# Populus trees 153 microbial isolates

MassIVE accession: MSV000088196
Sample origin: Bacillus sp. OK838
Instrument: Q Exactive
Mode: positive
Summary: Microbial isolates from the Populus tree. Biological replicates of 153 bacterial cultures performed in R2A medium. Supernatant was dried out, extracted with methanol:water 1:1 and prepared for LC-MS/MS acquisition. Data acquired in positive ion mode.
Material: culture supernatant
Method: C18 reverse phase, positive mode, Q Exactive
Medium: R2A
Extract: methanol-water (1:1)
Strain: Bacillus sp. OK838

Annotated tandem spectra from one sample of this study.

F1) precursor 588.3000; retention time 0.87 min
over 20%: 147.0766 [C5H11N2O3+], 171.0767 [C7H11N2O3+], 284.1609 [C13H22N3O4+], 430.2303 [C18H32N5O7+]
5 to 20%: 188.1033 [C7H14N3O3+], 254.1135 [C11H16N3O4+], 256.1659 [C12H22N3O3+], 260.1609 [C11H22N3O4+], 424.2197, 431.2333, 570.2885 [C24H40N7O9+ (loss of H2O)]
up to 5%: 129.1024, 130.0499, 136.0619, 143.0816, 215.1394, 229.1551, 243.1343, 247.1296, 285.1637, 311.1351, 329.1460, 396.2248, 412.2196, 413.2016, 414.2350, 442.2297 [C19H32N5O7+], 588.3065
What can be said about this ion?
C24H42N7O10+; most likely C24H41N7O10 as [M+H]+. No structure assigned. Class: Carboxylic acids and derivatives. (p = 0.91)

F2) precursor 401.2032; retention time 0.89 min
over 20%: 127.0868 [C6H11N2O+], 129.1024, 155.0818 [C7H11N2O2+], 166.0536 [C11H6N2+•], 207.1132 [C11H15N2O2+], 213.0873 [C9H13N2O4+], 231.0978 [C9H15N2O5+], 244.1301 [C10H18N3O4+], 251.1759 [C14H23N2O2+], 288.1193 [C11H18N3O6+], 288.1677
5 to 20%: 102.0551 [C4H8NO2+], 116.0707 [C5H10NO2+], 141.1025 [C7H13N2O+], 155.1182 [C8H15N2O+], 156.0773 [C6H10N3O2+], 169.0975 [C8H13N2O2+], 173.0924 [C7H13N2O3+], 183.1495 [C10H19N2O+], 185.0924 [C8H13N2O3+], 187.1080 [C8H15N2O3+], 211.1444 [C11H19N2O2+], 215.1396 [C10H19N2O3+], 240.1708 [C12H22N3O2+], 244.1659 [C11H22N3O3+], 268.1657 [C13H22N3O3+], 357.2509, 401.2067 [C17H29N4O7+ precursor]
Which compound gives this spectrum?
C17H29N4O7+; most likely C17H28N4O7 as [M+H]+. No structure assigned. (p = 0.97)

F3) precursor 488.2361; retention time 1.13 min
over 20%: 171.0767 [C7H11N2O3+], 318.1300 [C12H20N3O7+]
5 to 20%: 129.1023, 143.0817 [C6H11N2O2+], 148.0606 [C5H10NO4+], 205.0821 [C7H13N2O5+], 213.1237 [C10H17N2O3+], 319.1335
up to 5%: 143.1181, 147.0764, 147.1129, 155.0818, 157.0973, 171.1130, 183.1129, 185.0925, 199.1079, 215.1392, 227.1032, 229.1549, 240.1343, 244.1659 [C11H22N3O3+], 245.1135, 247.1113, 300.1192 [C12H18N3O6+], 302.1713 [C13H24N3O5+], 417.1808, 443.2610
Best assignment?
C20H34N5O9+; most likely C20H33N5O9 as [M+H]+. No structure assigned. (p = 0.96)

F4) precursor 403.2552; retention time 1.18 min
over 20%: 129.1023, 171.1129 [C8H15N2O2+], 210.1239 [C10H16N3O2+], 215.1393 [C10H19N2O3+], 233.1499 [C10H21N2O4+], 254.1502 [C12H20N3O3+], 272.1608 [C12H22N3O4+], 290.1343 [C11H20N3O6+], 403.2548 [C18H35N4O6+ precursor]
5 to 20%: 102.0551 [C4H8NO2+], 110.0714 [C5H8N3+], 120.0809, 132.1022 [C6H14NO2+], 153.1024 [C8H13N2O+], 172.1162, 185.1284 [C9H17N2O2+], 187.0713 [C7H11N2O4+], 187.1443 [C9H19N2O2+], 201.1233 [C9H17N2O3+], 226.1195 [C10H16N3O3+], 229.1184 [C10H17N2O4+], 236.1398, 244.1658 [C11H22N3O3+], 272.1244 [C11H18N3O5+], 273.1190 [C10H17N4O5+], 283.1268, 290.1706 [C12H24N3O5+], 385.2451 [C18H33N4O5+ (loss of H2O)]
Which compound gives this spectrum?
C18H35N4O6+; most likely C18H34N4O6 as [M+H]+. No structure assigned. (p = 1.00)

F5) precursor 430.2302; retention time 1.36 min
over 20%: 171.0766 [C7H11N2O3+], 260.1244 [C10H18N3O5+], 302.1713 [C13H24N3O5+]
5 to 20%: 143.0816 [C6H11N2O2+], 143.1181 [C7H15N2O+], 261.1283
up to 5%: 129.1023, 147.0766, 171.1129, 187.1079, 189.1235, 242.1138, 303.1751, 344.1695
Which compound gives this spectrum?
C18H32N5O7+; most likely C18H31N5O7 as [M+H]+. No structure assigned. Class: Carboxylic acids and derivatives. (p = 0.95)

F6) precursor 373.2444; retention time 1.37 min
over 20%: 129.1023, 157.0975 [C7H13N2O2+], 171.1130 [C8H15N2O2+], 185.0923 [C8H13N2O3+], 203.1392 [C9H19N2O3+], 224.1396 [C11H18N3O2+], 242.1502 [C11H20N3O3+], 302.1714 [C13H24N3O5+ (loss of C4H9N)], 373.2445 [C17H33N4O5+ precursor]
5 to 20%: 132.1021 [C6H14NO2+], 143.1181 [C7H15N2O+], 153.1024 [C8H13N2O+], 155.1180 [C8H15N2O+], 171.0766 [C7H11N2O3+], 189.1235 [C8H17N2O3+], 242.1139 [C10H16N3O4+], 260.1244 [C10H18N3O5+], 303.1743
up to 5%: 102.0550, 120.0809, 130.1057, 157.1337, 185.0555, 199.0870 [C12H11N2O+], 203.1026 [C8H15N2O4+], 211.1080, 214.1552 [C10H20N3O2+], 227.1395
Which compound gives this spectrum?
C17H33N4O5+; most likely C17H32N4O5 as [M+H]+. No structure assigned. (p = 0.82)

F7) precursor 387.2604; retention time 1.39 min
over 20%: 129.1024, 171.1130 [C8H15N2O2+], 183.1495 [C10H19N2O+], 217.1551 [C10H21N2O3+], 252.1710 [C13H22N3O2+], 270.1816 [C13H24N3O3+], 288.1558 [C12H22N3O5+ (loss of C6H13N)], 387.2594 [C18H35N4O5+ precursor]
5 to 20%: 120.0811, 143.1181 [C7H15N2O+], 153.1025 [C8H13N2O+], 159.0768 [C6H11N2O3+], 171.0768 [C7H11N2O3+], 175.1192 [C6H15N4O2+], 185.1287 [C9H17N2O2+], 187.1080 [C8H15N2O3+], 211.1080 [C10H15N2O3+], 213.1237 [C10H17N2O3+], 218.1581, 242.1866 [C12H24N3O2+], 253.1750, 271.1859, 288.2043
up to 5%: 110.0713 [C5H8N3+], 118.0863 [C5H12NO2+], 172.1163, 369.1783, 369.2500 [C18H33N4O4+ (loss of H2O)]
Best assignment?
C18H35N4O5+; most likely C18H34N4O5 as [M+H]+. No structure assigned. (p = 0.99).
Chance of each structure for C18H34N4O5 [M+H]+: CC(=O)NC(CCCCN)C(=O)NC(C(=O)NC(C(=O)O)C(C)C)C(C)C (in silico) (19%) | none of these (81%)

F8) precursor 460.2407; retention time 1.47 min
over 20%: 171.0766 [C7H11N2O3+], 272.1244 [C11H18N3O5+], 290.1349 [C11H20N3O6+]
5 to 20%: 129.1023, 143.0816 [C6H11N2O2+], 143.1180 [C7H15N2O+], 159.0767 [C6H11N2O3+], 215.1029 [C9H15N2O4+], 229.1186 [C10H17N2O4+], 233.1134 [C9H17N2O5+], 245.1133 [C10H17N2O5+], 291.1386
up to 5%: 171.1130, 177.0872, 187.1078, 189.0872, 201.1234, 217.1185, 243.1345, 247.1289, 273.1282, 302.1712
Which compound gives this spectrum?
C19H34N5O8+; most likely C19H33N5O8 as [M+H]+. No structure assigned. Class: Carboxylic acids and derivatives. (p = 0.92)

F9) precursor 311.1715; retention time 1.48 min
over 20%: 110.0714 [C5H8N3+], 152.0820 [C7H10N3O+], 180.0769 [C8H10N3O2+]
5 to 20%: 120.0809, 129.1023, 198.0873 [C8H12N3O3+], 311.1721 [C14H23N4O4+ precursor]
up to 5%: 136.0759, 153.0854, 169.1337, 181.0806, 197.1284, 213.1237, 215.1391, 293.1612
Best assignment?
C14H23N4O4+; most likely C14H22N4O4 as [M+H]+. No structure assigned. (p = 0.98).
Chance of each structure for C14H22N4O4 [M+H]+: CC(=O)NC(Cc1cnc[nH]1)C(=O)NC(CC(C)C)C(=O)O (in silico) (6%) | CCC(C)C(NC(=O)C(Cc1cnc[nH]1)NC(C)=O)C(=O)O (in silico) (5%) | none of these (89%)

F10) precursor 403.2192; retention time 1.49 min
over 20%: 129.1023, 143.1181 [C7H15N2O+], 171.0766 [C7H11N2O3+], 171.1130 [C8H15N2O2+], 187.1079 [C8H15N2O3+], 189.1236 [C8H17N2O3+], 201.1235 [C9H17N2O3+], 215.1029 [C9H15N2O4+], 229.1186 [C10H17N2O4+], 233.1136 [C9H17N2O5+], 302.1714 [C13H24N3O5+], 403.2181 [C17H31N4O7+ precursor]
5 to 20%: 102.0550 [C4H8NO2+], 110.0715 [C5H8N3+], 116.0708 [C5H10NO2+], 120.0809, 132.1020 [C6H14NO2+], 143.0815 [C6H11N2O2+], 175.1079 [C7H15N2O3+], 187.0715 [C7H11N2O4+], 215.0662 [C8H11N2O5+], 272.1241 [C11H18N3O5+], 288.2034, 290.1331, 303.1749, 304.1529, 334.0580, 385.2097 [C17H29N4O6+ (loss of H2O)]
Identity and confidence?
C17H31N4O7+; most likely C17H30N4O7 as [M+H]+. No structure assigned. (p = 0.96)

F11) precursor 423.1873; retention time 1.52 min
over 20%: 173.0923 [C7H13N2O3+], 201.0871 [C8H13N2O4+], 213.1236 [C10H17N2O3+], 336.1557 [C16H22N3O5+ (loss of C3H5NO2)]
5 to 20%: 116.0708 [C5H10NO2+], 120.0809, 129.1023, 166.0865 [C9H12NO2+], 171.0766 [C7H11N2O3+], 183.1494 [C10H19N2O+], 211.1444 [C11H19N2O2+], 223.1080 [C11H15N2O3+], 240.0982 [C10H14N3O4+], 258.1089 [C10H16N3O5+], 423.1869 [C19H27N4O7+ precursor]
up to 5%: 143.0816, 146.0812, 171.1130, 177.1023, 214.1273, 245.1497, 271.0744, 337.1587, 405.1773
Annotation?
C19H27N4O7+; most likely C19H26N4O7 as [M+H]+. No structure assigned. (p = 0.98)

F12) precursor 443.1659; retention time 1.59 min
over 20%: 120.0809, 162.0916 [C10H12NO+], 281.1135 [C13H17N2O5+], 323.1242 [C15H19N2O6+], 359.1242 [C18H19N2O6+ (loss of CH8O4)]
5 to 20%: 118.0864 [C5H12NO2+], 129.1023, 144.0810 [C10H10N+], 163.0948, 169.1337 [C9H17N2O+], 183.1495 [C10H19N2O+], 197.1286 [C10H17N2O2+], 211.1444 [C11H19N2O2+], 231.0979 [C9H15N2O5+], 277.1188 [C14H17N2O4+], 305.1136 [C15H17N2O5+], 330.1666 [C16H26O7+•], 333.0536, 361.0485
up to 5%: 110.0715, 134.0966 [C9H12N+], 198.0917, 212.0559, 277.0006, 324.1275, 360.1277, 389.1353, 407.1452 [C19H23N2O8+ (loss of 2 H2O)]
Identity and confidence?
C19H27N2O10+; most likely C19H26N2O10 as [M+H]+. No structure assigned. Class: Carboxylic acids and derivatives. (p = 0.97)
